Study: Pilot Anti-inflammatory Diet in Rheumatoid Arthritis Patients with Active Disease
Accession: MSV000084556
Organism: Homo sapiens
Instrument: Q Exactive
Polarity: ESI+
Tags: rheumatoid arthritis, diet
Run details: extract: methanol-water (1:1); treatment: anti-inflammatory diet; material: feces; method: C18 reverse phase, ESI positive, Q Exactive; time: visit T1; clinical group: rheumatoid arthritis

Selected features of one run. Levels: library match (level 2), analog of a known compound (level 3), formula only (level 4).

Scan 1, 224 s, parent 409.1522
83.086 8
126.092 12
165.010 5 C9H6ClO+
168.102 4
170.060 20 C11H8NO+
178.042 5 C10H9ClN+
202.087 6 C12H12NO2+
206.037 53 C11H9ClNO+
208.060 9 C10H10NO4+
213.079 6 C10H14ClN2O+
220.052 28 C12H11ClNO+
230.082 4 C13H12NO3+
238.063 100 C12H13ClNO2+
248.048 10 C13H11ClNO2+
286.064 4
294.056 3
294.089 54 C15H17ClNO3+
320.067 5
334.085 6 C17H17ClNO4+ (piece *C1=C(C(=O)OCC)C(c2ccccc2Cl)C(C(=O)OC)=C(C)N1)
360.100 9
377.127 14 C19H22ClN2O4+
392.126 6 C20H23ClNO5+
What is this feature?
Level 2: amlodipine | C20H25ClN2O5 | [M+H]+ | C1(c2ccccc2Cl)C(C(=O)OC)=C(C)NC(COCCN)=C1C(=O)OCC

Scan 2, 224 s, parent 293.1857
83.086 4
108.081 33 C7H10N+
126.092 6 C7H12NO+
150.091 13 C9H12NO+
168.102 100 C9H14NO2+
275.175 5 C16H23N2O2+
293.185 6 precursor
Annotation?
Ion formula C16H25N2O3+; adduct and structure open. Estimated probability 0.98.

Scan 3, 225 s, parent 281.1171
105.070 4
107.050 6 C7H7O+
133.065 100 C9H9O+
149.060 10 C9H9O2+
235.111 2
245.096 9 C18H13O+
263.107 19 C18H15O2+
263.165 2
281.117 26 precursor
Best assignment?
Ion formula C18H17O3+; adduct and structure open. Likely class: Furanoid lignans. Estimated probability 0.98.
Ranked candidates for C18H18O4 [M+H-H2O]+: Enterolactone, O=C1OCC(Cc2cccc(O)c2)C1Cc1cccc(O)c1, p=30%; not listed, p=70%

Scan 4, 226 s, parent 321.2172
55.055 2
83.086 5 C6H11+
126.092 8 C7H12NO+
136.112 35 C9H14N+
178.123 9 C11H16NO+
196.133 100 C11H18NO2+
261.196 16 C16H25N2O+
321.217 10 precursor
Identity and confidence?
Best ion formula, uncertain: C18H29N2O3+. Estimated probability 0.81.

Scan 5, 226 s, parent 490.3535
70.066 10 C4H8N+
83.086 6 C6H11+
121.065 7 C8H9O+
126.092 13 C7H12NO+
145.102 4 C11H13+
147.118 6 C11H15+
150.092 5 C9H12NO+
156.102 5 C8H14NO2+
159.117 6 C12H15+
161.133 28 C12H17+
166.086 6 C9H12NO2+
168.103 13 C9H14NO2+
180.102 18 C10H14NO2+
255.211 14 C19H27+
273.222 41 C19H29O+
383.294 22
412.322 24 C27H42NO2+
415.283 5
430.275 7
430.332 100 C27H44NO3+
472.341 14
490.356 51 precursor
Which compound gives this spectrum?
Ion formula C29H48NO5+; adduct and structure open. Likely class: Steroids and steroid derivatives. Estimated probability 0.99.

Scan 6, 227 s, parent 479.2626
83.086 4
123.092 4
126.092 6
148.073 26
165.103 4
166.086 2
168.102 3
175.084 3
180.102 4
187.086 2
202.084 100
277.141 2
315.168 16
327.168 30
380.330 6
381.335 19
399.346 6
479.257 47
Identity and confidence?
Not annotated.

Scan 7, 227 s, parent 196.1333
55.019 2
108.081 24 C7H10N+
113.964 5
119.086 4 C9H11+
131.974 5
136.076 4
136.112 100 C9H14N+
150.092 2
168.102 3
178.123 11 C11H16NO+
196.134 75 precursor
Identity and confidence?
Ion formula C11H18NO2+; adduct and structure open. Estimated probability 0.99. May be an in-source fragment of 4.

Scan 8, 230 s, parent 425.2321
67.055 8 C5H7+
83.086 6 C6H11+
95.050 100 C6H7O+
95.086 4
96.053 3
107.086 3
121.065 4 C8H9O+
126.092 7
133.101 4
137.060 6 C8H9O2+
159.081 5 C11H11O+
183.117 3
211.112 5 C15H15O+
287.141 4
323.164 4
335.201 4
339.158 5
347.163 4
365.213 7 C24H29O3+
389.209 6
407.221 15
425.229 18 precursor
What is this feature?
Ion formula C26H33O5+; adduct and structure open. Estimated probability 0.99.

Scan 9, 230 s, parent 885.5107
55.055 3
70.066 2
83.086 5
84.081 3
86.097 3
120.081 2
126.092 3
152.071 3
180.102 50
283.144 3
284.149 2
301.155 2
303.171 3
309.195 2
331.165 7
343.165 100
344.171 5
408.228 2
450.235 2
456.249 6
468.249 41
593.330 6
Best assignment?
Unknown.

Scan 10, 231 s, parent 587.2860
83.086 13 C6H11+
86.097 9 C5H12N+
126.092 9 C7H12NO+
164.072 8 C9H10NO2+
168.102 15 C9H14NO2+
180.102 46 C10H14NO2+
189.103 13 C11H13N2O+
285.123 8
297.124 13 C17H17N2O3+
301.157 9
344.174 7
368.335 9
390.183 37 C23H24N3O3+
404.197 55 C24H26N3O3+
444.192 33 C26H26N3O4+
447.193 9 C26H27N2O5+
448.187 13 C25H26N3O5+
462.203 100 C26H28N3O5+
463.210 56
464.216 36
497.985 7
587.284 38 precursor
Best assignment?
Ion C33H39N4O6+, likely [M+H]+ of C33H38N4O6; structure open. Likely class: Tetrapyrroles and derivatives. Estimated probability 0.95.

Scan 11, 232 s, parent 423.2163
67.055 11 C5H7+
95.050 100 C6H7O+
119.086 6 C9H11+
121.065 7 C8H9O+
137.060 9 C8H9O2+
159.081 6 C11H11O+
169.101 5 C13H13+
175.075 6 C11H11O2+
209.133 7 C16H17+
227.107 6 C15H15O2+
229.122 6
267.138 7 C18H19O2+
275.143 6
317.191 5 C23H25O+
319.169 7 C22H23O2+
337.180 9 C22H25O3+
345.185 7 C24H25O2+
359.201 5 C25H27O2+
363.196 20 C24H27O3+
377.213 9 C25H29O3+
405.206 14 C26H29O4+
423.217 37 precursor
What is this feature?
Ion formula C26H31O5+; adduct and structure open. Estimated probability 0.97.

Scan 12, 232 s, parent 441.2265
67.055 9 C5H7+
83.086 7 C6H11+
95.050 100 C6H7O+
119.086 6 C9H11+
126.092 6
133.101 6 C10H13+
137.060 6 C8H9O2+
157.101 8 C12H13+
169.101 9 C13H13+
171.117 8 C13H15+
185.132 8 C14H17+
213.163 9
215.107 7 C14H15O2+
273.185 11 C18H25O2+
335.199 6
337.181 6 C22H25O3+
363.196 13 C24H27O3+
377.211 6 C25H29O3+
381.206 19 C24H29O4+
405.206 11 C26H29O4+
423.217 20 C26H31O5+
441.228 19 precursor
What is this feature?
Ion formula C26H33O6+; adduct and structure open. Estimated probability 0.98.

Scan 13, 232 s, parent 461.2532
59.050 21 C3H7O+
67.055 13 C5H7+
81.034 21 C5H5O+
95.050 100 C6H7O+
97.102 12 C7H13+
99.044 19 C5H7O2+
107.086 14 C8H11+
121.101 15 C9H13+
133.101 14 C10H13+
173.096 14 C12H13O+
185.096 15 C13H13O+
211.112 14 C15H15O+
223.112 13 C16H15O+
237.127 14 C17H17O+
305.154 12
361.216 18
379.227 17
389.211 44 C26H29O3+
407.222 54 C26H31O4+
425.232 17
443.242 12
461.253 12 precursor
Identity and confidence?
Ion C26H37O7+, likely [M+H]+ of C26H36O7; structure open. Estimated probability 0.95.

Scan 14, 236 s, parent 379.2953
67.055 11 C5H7+
69.071 5 C5H9+
72.081 45 C4H10N+
81.071 13 C6H9+
95.086 5 C7H11+
109.101 5 C8H13+
123.117 5 C9H15+
147.081 10 C10H11O+
151.076 5 C9H11O2+
163.076 8 C10H11O2+
175.076 11 C11H11O2+
175.112 5 C12H15O+
185.096 5 C13H13O+
203.107 5 C13H15O2+
227.179 6
245.190 13 C17H25O+
255.175 7
273.185 11
290.212 10 C18H28NO2+
344.259 48 C22H34NO2+
361.285 100 C22H37N2O2+
379.296 32 precursor
Annotation?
Ion C22H39N2O3+, likely [M+H]+ of C22H38N2O3; structure open. Estimated probability 0.88.

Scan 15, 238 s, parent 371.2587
81.071 13 C6H9+
95.086 15 C7H11+
105.070 11 C8H9+
107.086 11 C8H11+
119.086 15 C9H11+
121.101 11 C9H13+
131.086 11 C10H11+
133.101 16 C10H13+
145.101 44 C11H13+
147.117 32 C11H15+
157.101 15 C12H13+
159.117 17 C12H15+
161.133 11 C12H17+
165.128 11 C11H17O+
197.133 12 C15H17+
199.149 17 C15H19+
213.164 18 C16H21+
307.242 14
325.253 90 C23H33O+
335.237 27 C24H31O+
353.248 67 C24H33O2+
371.259 100 precursor
What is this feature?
Ion formula C24H35O3+; adduct and structure open. Likely class: Steroids and steroid derivatives. Estimated probability 1.00.

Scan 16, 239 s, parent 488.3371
55.055 5 C4H7+
70.066 16 C4H8N+
83.086 5 C6H11+
93.071 5 C7H9+
95.086 5 C7H11+
100.077 8 C5H10NO+
109.065 5 C7H9O+
110.061 4
121.066 8 C8H9O+
121.102 4
126.092 7 C7H12NO+
147.080 3
161.096 5 C11H13O+
161.133 21 C12H17+
168.102 4 C9H14NO2+
180.102 13 C10H14NO2+
271.206 44 C19H27O+
381.279 22 C26H37O2+
410.307 22 C27H40NO2+
428.316 100 C27H42NO3+
470.328 8 C29H44NO4+
488.340 53 precursor
What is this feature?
Ion formula C29H46NO5+; adduct and structure open. Likely class: Steroids and steroid derivatives. Estimated probability 1.00.

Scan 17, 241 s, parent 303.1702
96.081 2
120.081 2
124.076 22 C7H10NO+
136.112 4 C9H14N+
138.091 3
166.086 3
180.102 85 C10H14NO2+
243.149 19 C15H19N2O+
258.149 3
275.175 2
303.170 100 precursor
Best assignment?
Ion formula C17H23N2O3+; adduct and structure open. Estimated probability 0.97.

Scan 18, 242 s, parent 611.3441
55.055 5 C4H7+
83.086 7 C6H11+
108.082 5 C7H10N+
126.092 13 C7H12NO+
140.069 7
150.091 11 C9H12NO+
166.086 8 C9H12NO2+
168.102 32 C9H14NO2+
180.102 100 C10H14NO2+
194.081 6 C10H12NO3+
275.176 4
293.187 16 C16H25N2O3+
301.155 14 C17H21N2O3+
303.171 9 C17H23N2O3+
305.186 5
319.165 17 C17H23N2O4+
343.165 37 C19H23N2O4+
344.173 7
361.177 17 C19H25N2O5+
468.251 21 C26H34N3O5+
486.260 33 C26H36N3O6+
593.328 7
What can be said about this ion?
Ion C33H47N4O7+, likely [M+H]+ of C33H46N4O7; structure open. Likely class: Tetrapyrroles and derivatives. Estimated probability 0.95.

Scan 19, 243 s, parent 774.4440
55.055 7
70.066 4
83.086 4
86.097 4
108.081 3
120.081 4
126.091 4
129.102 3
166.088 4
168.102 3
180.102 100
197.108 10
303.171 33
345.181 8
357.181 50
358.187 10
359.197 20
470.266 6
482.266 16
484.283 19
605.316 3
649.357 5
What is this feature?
Unassigned.

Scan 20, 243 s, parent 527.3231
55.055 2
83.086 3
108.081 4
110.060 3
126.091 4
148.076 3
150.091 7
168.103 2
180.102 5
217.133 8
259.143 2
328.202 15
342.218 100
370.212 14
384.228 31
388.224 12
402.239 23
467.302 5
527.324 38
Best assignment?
No confident match or formula.

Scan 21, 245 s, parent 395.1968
83.086 2
107.050 36 C7H7O+
152.071 4 C8H10NO2+
229.134 26 C14H17N2O+
271.120 5
271.145 5 C16H19N2O2+
289.155 100 C16H21N2O3+
341.211 2
359.219 4
395.197 13 precursor
Identity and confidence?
Ion C23H27N2O4+, likely [M+H]+ of C23H26N2O4; structure open. Estimated probability 0.96.

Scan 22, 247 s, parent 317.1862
81.071 2
93.070 2
95.086 2
120.081 2
124.076 2
134.097 3
138.091 4 C8H12NO+
145.101 2
162.091 5
180.102 17 C10H14NO2+
192.102 5 C11H14NO2+
194.117 6 C11H16NO2+
228.126 3
229.133 4
240.138 3
244.158 4
257.165 87 C16H21N2O+
281.164 4
288.147 4
299.173 5
299.202 2
317.186 100 precursor
What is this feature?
Ion C18H25N2O3+, likely [M+H]+ of C18H24N2O3; structure open. Estimated probability 0.90.

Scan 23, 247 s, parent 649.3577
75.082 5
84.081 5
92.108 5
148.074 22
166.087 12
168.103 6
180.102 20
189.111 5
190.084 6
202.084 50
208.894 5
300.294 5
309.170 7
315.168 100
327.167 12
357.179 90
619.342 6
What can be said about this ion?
Unassigned.

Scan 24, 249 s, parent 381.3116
55.055 6 C4H7+
69.071 15 C5H9+
72.082 46 C4H10N+
81.071 6 C6H9+
83.086 13 C6H11+
93.071 5 C7H9+
95.086 8 C7H11+
121.101 6 C9H13+
126.092 8 C7H12NO+
145.102 6 C11H13+
147.117 5 C11H15+
151.076 14 C9H11O2+
163.075 18 C10H11O2+
163.112 5 C11H15O+
175.112 5 C12H15O+
229.195 8
247.206 7 C17H27O+
275.200 20
292.227 22 C18H30NO2+
346.274 44 C22H36NO2+
363.301 100 C22H39N2O2+
381.313 30 precursor
What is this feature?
Ion C22H41N2O3+, likely [M+H]+ of C22H40N2O3; structure open. Estimated probability 0.92.

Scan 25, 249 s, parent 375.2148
55.055 7 C4H7+
81.070 8 C6H9+
83.086 6 C6H11+
91.055 4 C7H7+
93.070 5 C7H9+
95.086 7 C7H11+
107.086 10 C8H11+
109.102 6 C8H13+
121.102 5 C9H13+
126.092 8
131.086 6 C10H11+
134.118 5
147.117 7 C11H15+
159.117 5 C12H15+
219.855 6
250.182 6
255.213 8
356.267 6
357.204 100 C20H30NaO4+
357.244 7
357.276 10
375.215 78 precursor
Annotation?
Ion formula C20H32NaO5+; adduct and structure open. Estimated probability 0.96.
Ranked candidates for C20H32O5 [M+Na]+: PGI2, CCCCCC(O)C=CC1C(O)CC2OC(=CCCCC(=O)O)CC21, p=23%; PGD2 (LMFA03010004), CCCCCC(O)C=CC1C(=O)CC(O)C1CC=CCCCC(=O)O, p=5%; 15-keto Prostaglandin E1, CCCCCC(=O)C=CC1C(O)CC(=O)C1CCCCCCC(=O)O, p=4%; Prostaglandin E2, CCCCCC(O)C=CC1C(O)CC(=O)C1CC=CCCCC(=O)O, p=4%; not listed, p=64%
